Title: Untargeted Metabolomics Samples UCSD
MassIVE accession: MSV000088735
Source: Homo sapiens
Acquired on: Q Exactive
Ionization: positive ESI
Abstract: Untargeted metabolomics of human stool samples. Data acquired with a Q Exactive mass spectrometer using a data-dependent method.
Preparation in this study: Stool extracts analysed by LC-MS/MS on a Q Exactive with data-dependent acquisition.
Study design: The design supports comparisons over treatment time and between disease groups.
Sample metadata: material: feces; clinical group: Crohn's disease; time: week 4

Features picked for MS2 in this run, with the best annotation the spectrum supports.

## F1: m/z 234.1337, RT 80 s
vs above 50% of base peak: m/z 90.055 [C3H8NO2+]
s 20-50%: m/z 198.113 [C10H16NO3+], 216.123 [C10H18NO4+], 234.133 [C10H20NO5+ (precursor)]
m 5-20%: m/z 72.045 [C3H6NO+], 74.060 [C3H8NO+], 99.080 [C6H11O+], 109.065 [C7H9O+], 116.034 [C4H6NO3+], 138.092 [C8H12NO+]
Annotation: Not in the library, but it fragments like pantothenic acid (CC(C)(CO)C(O)C(=O)NCCC(=O)O) offset by +14.0157 = +CH2. Formula C10H19NO5, [M+H]+. The scaffold is a hypothesis.

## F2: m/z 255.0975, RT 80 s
vs above 50% of base peak: m/z 95.060 [C5H7N2+], 112.087, 164.071 [C9H10NO2+], 191.082 [C10H11N2O2+]
s 20-50%: m/z 70.065 [C4H8N+], 116.071 [C5H10NO2+], 120.081 [C8H10N+], 147.092 [C9H11N2+], 255.097 [C11H15N2O5+ (precursor)]
m 5-20%: m/z 209.092 [C10H13N2O3+]
Annotation: Ion formula C11H15N2O5+; adduct and structure open. Confidence 1.00.

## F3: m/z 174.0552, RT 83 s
vs above 50% of base peak: m/z 146.060 [C9H8NO+], 174.055 [C10H8NO2+ (precursor)]
m 5-20%: m/z 106.992, 125.003, 147.064, 156.102, 158.003
w below 5%: m/z 81.070, 116.071, 132.903
Annotation: C10H8NO2+; most likely C10H7NO2 as [M+H]+. No structure assigned. Confidence 0.94.
Ranked candidates for C10H7NO2 [M+H]+: 2-quinolinecarboxylic acid, O=C(O)c1ccc2ccccc2n1 0.41 | other 0.59

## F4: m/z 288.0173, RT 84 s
vs above 50% of base peak: m/z 162.055 [C9H8NO2+], 242.012 [C9H8NO5S+]
s 20-50%: m/z 144.102
m 5-20%: m/z 90.977, 163.058, 243.015, 270.006 [C10H8NO6S+]
w below 5%: m/z 84.081, 86.097, 220.934
Annotation: C10H10NO7S+; most likely C10H9NO7S as [M+H]+. No structure assigned. Confidence 0.96.
Ranked candidates for C10H9NO7S [M+H]+: O=C(O)CC1C(=O)Nc2ccc(OS(=O)(=O)O)cc21 (in silico) 0.11 | other 0.89

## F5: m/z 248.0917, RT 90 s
vs above 50% of base peak: m/z 202.087 [C12H12NO2+]
m 5-20%: m/z 119.049 [C8H7O+], 123.044 [C7H7O2+], 147.044 [C9H7O2+], 165.055 [C9H9O3+], 203.090, 224.927
w below 5%: m/z 84.960, 121.076, 226.923
Annotation: C13H14NO4+; most likely C13H13NO4 as [M+H]+. No structure assigned. Confidence 0.97.
Ranked candidates for C13H13NO4 [M+H]+: 2-(but-2-ynoylamino)-3-(4-hydroxyphenyl)propanoic acid, CC#CC(=O)NC(Cc1ccc(O)cc1)C(=O)O 0.40 | other 0.60

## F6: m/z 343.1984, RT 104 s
vs above 50% of base peak: m/z 70.065 [C4H8N+], 86.096 [C5H12N+], 116.071 [C5H10NO2+], 200.140 [C9H18N3O2+]
s 20-50%: m/z 155.118 [C8H15N2O+], 185.092 [C8H13N2O3+], 228.134 [C10H18N3O3+]
m 5-20%: m/z 183.113 [C9H15N2O2+], 201.124 [C9H17N2O3+], 229.155 [C11H21N2O3+]
Annotation: C15H27N4O5+; most likely C15H26N4O5 as [M+H]+. No structure assigned. Class: Carboxylic acids and derivatives. Confidence 0.95.
Ranked candidates for C15H26N4O5 [M+H]+: Asn-Ile-Pro, CCC(C)C(NC(=O)C(N)CC(N)=O)C(=O)N1CCCC1C(=O)O 0.11 | Asn-Leu-Pro, CC(C)CC(NC(=O)C(N)CC(N)=O)C(=O)N1CCCC1C(=O)O 0.06 | other 0.83

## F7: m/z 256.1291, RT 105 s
vs above 50% of base peak: m/z 70.065 [C4H8N+]
s 20-50%: m/z 256.129 [C11H18N3O4+ (precursor)]
m 5-20%: m/z 139.087 [C7H11N2O+], 211.108 [C10H15N2O3+]
w below 5%: m/z 71.069, 89.060, 113.071, 167.081, 216.950
Annotation: Ion formula C11H18N3O4+; adduct and structure open. Confidence 0.90.

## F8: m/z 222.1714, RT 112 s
vs above 50% of base peak: m/z 163.123 [C10H15N2+]
s 20-50%: m/z 222.171 [C11H20N5+ (precursor)]
m 5-20%: m/z 164.126, 205.145 [C11H17N4+]
Annotation: C11H20N5+; most likely C11H19N5 as [M+H]+. No structure assigned. Class: Diazines. Confidence 0.98.

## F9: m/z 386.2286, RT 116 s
vs above 50% of base peak: m/z 386.228 [C18H32N3O6+ (precursor)]
s 20-50%: m/z 70.065 [C4H8N+], 110.071 [C5H8N3+], 217.118 [C9H17N2O4+], 340.223 [C17H30N3O4+]
m 5-20%: m/z 72.081 [C4H10N+], 86.096 [C5H12N+], 112.087 [C5H10N3+], 156.077 [C6H10N3O2+], 229.155 [C11H21N2O3+]
Annotation: Best ion formula, uncertain: C18H32N3O6+. Confidence 0.74.

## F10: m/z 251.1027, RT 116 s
vs above 50% of base peak: m/z 233.092 [C12H13N2O3+], 251.102 [C12H15N2O4+ (precursor)]
s 20-50%: m/z 206.118, 207.076 [C10H11N2O3+]
m 5-20%: m/z 84.081 [C5H10N+], 134.097 [C9H12N+], 146.097 [C10H12N+], 189.102 [C11H13N2O+], 189.139, 207.149
Annotation: Ion formula C12H15N2O4+; adduct and structure open. Confidence 0.96.

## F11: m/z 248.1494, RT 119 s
vs above 50% of base peak: m/z 100.076 [C5H10NO+]
s 20-50%: m/z 248.149 [C11H22NO5+ (precursor)]
m 5-20%: m/z 82.065, 101.060 [C5H9O2+], 101.079, 118.086 [C5H12NO2+], 212.128 [C11H18NO3+], 230.139 [C11H20NO4+]
w below 5%: m/z 126.055 [C6H8NO2+], 224.927
Annotation: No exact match. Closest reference: Hopantenic acid, CC(C)(CO)C(O)C(=O)NCCCC(=O)O ([M+H]+ 234.1336), shifted by +14.0157 (+CH2). Formula C11H21NO5, [M+H]+. The link is tentative.

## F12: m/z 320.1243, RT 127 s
vs above 50% of base peak: m/z 70.065 [C4H8N+], 86.096 [C5H12N+], 143.118, 159.113, 160.116, 188.071 [C11H10NO2+]
s 20-50%: m/z 72.081 [C4H10N+], 84.081 [C5H10N+], 150.058, 205.097 [C11H13N2O2+]
Annotation: Best ion formula, uncertain: C15H18N3O5+. Confidence 0.68.
Ranked candidates for C15H17N3O5 [M+H]+: aspartyltryptophan, NC(CC(=O)O)C(=O)NC(Cc1c[nH]c2ccccc12)C(=O)O 0.41 | other 0.59

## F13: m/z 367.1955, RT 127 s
vs above 50% of base peak: m/z 367.195 [C15H28N4NaO5+ (precursor)]
s 20-50%: m/z 155.043 [C4H8N2NaO3+], 254.111 [C9H17N3NaO4+], 268.127 [C10H19N3NaO4+]
m 5-20%: m/z 84.081 [C5H10N+], 239.118, 253.152 [C11H22N2NaO3+], 269.111 [C10H18N2NaO5+], 323.175
w below 5%: m/z 255.115
Annotation: C15H28N4NaO5+; most likely C15H28N4O5 as [M+Na]+. No structure assigned. Confidence 0.94.

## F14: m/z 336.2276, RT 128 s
vs above 50% of base peak: m/z 206.118 [C12H16NO2+], 336.228 [C18H30N3O3+ (precursor)]
s 20-50%: m/z 84.081 [C5H10N+], 275.102, 319.201 [C18H27N2O3+]
m 5-20%: m/z 70.065 [C4H8N+], 86.097 [C5H12N+], 107.049 [C7H7O+], 114.091 [C6H12NO+], 207.122
Annotation: C18H30N3O3+; most likely C18H29N3O3 as [M+H]+. No structure assigned. Confidence 0.72.
Ranked candidates for C18H29N3O3 [M+H]+: CC(=O)NCCCCNCCCNC(=O)CCc1ccc(O)cc1 (in silico) 0.15 | CC(=O)NCCCNCCCCNC(=O)CCc1ccc(O)cc1 (in silico) 0.03 | other 0.82

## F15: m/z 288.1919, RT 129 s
vs above 50% of base peak: m/z 129.102 [C6H13N2O+]
s 20-50%: m/z 72.081 [C4H10N+], 86.096 [C5H12N+], 157.097
m 5-20%: m/z 130.106, 132.102 [C6H14NO2+], 143.118 [C7H15N2O+]
w below 5%: m/z 84.081 [C5H10N+], 128.107, 130.123
Annotation: Level 3: related to the [M+H]+ ion of ValylIsoleucine, CCC(C)C(NC(=O)C(N)C(C)C)C(=O)O, with +C2H3NO (+57.0215 Da). That gives C13H25N3O4 ([M+H]+). Treat the relationship as a lead only.

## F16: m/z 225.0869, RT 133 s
vs above 50% of base peak: m/z 211.071 [C9H11N2O4+]
s 20-50%: m/z 183.077 [C8H11N2O3+]
m 5-20%: m/z 90.977, 113.964, 136.112, 208.097, 212.075, 225.087 [C10H13N2O4+ (precursor)]
w below 5%: m/z 124.076 [C7H10NO+], 179.118
Annotation: C10H13N2O4+; most likely C10H12N2O4 as [M+H]+. No structure assigned. Confidence 0.94.

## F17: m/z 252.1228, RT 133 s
vs above 50% of base peak: m/z 86.060 [C4H8NO+]
s 20-50%: m/z 107.049 [C7H7O+]
m 5-20%: m/z 87.044 [C4H7O2+], 104.071 [C4H10NO2+], 252.122 [C13H18NO4+ (precursor)]
w below 5%: m/z 87.063, 116.071 [C5H10NO2+], 137.023, 206.154, 207.149
Annotation: C13H18NO4+; most likely C13H17NO4 as [M+H]+. No structure assigned. Class: Carboxylic acids and derivatives. Confidence 0.97.
Ranked candidates for C13H17NO4 [M+H]+: O=C(O)CCCNC(=O)CCc1ccc(O)cc1 (in silico) 0.21 | other 0.79

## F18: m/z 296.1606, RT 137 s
vs above 50% of base peak: m/z 296.160 [C14H22N3O4+ (precursor)]
m 5-20%: m/z 162.103 [C9H12N3+]
w below 5%: m/z 69.034, 120.081 [C8H10N+], 163.106, 278.150 [C14H20N3O3+]
Annotation: C14H22N3O4+; most likely C14H21N3O4 as [M+H]+. No structure assigned. Confidence 0.80.
Ranked candidates for C14H21N3O4 [M+H]+: Cc1cc2nc(N)n(CC(O)C(O)C(O)CO)c2cc1C (in silico) 0.19 | other 0.81

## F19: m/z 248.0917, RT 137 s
vs above 50% of base peak: m/z 202.087 [C12H12NO2+]
s 20-50%: m/z 86.096
m 5-20%: m/z 87.100, 96.044 [C5H6NO+], 107.049 [C7H7O+], 174.092 [C11H12NO+], 203.090, 224.927, 248.092 [C13H14NO4+ (precursor)]
w below 5%: m/z 124.087
Annotation: Best ion formula, uncertain: C13H14NO4+. Confidence 0.78.

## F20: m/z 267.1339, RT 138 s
vs above 50% of base peak: m/z 148.112 [C10H14N+]
s 20-50%: m/z 146.097 [C10H12N+], 163.123 [C10H15N2+], 192.102 [C11H14NO2+]
m 5-20%: m/z 82.065 [C5H8N+], 84.081 [C5H10N+], 148.076 [C9H10NO+], 149.115, 191.118 [C11H15N2O+], 235.108 [C12H15N2O3+]
Annotation: Best ion formula, uncertain: C13H19N2O4+. Confidence 0.66.
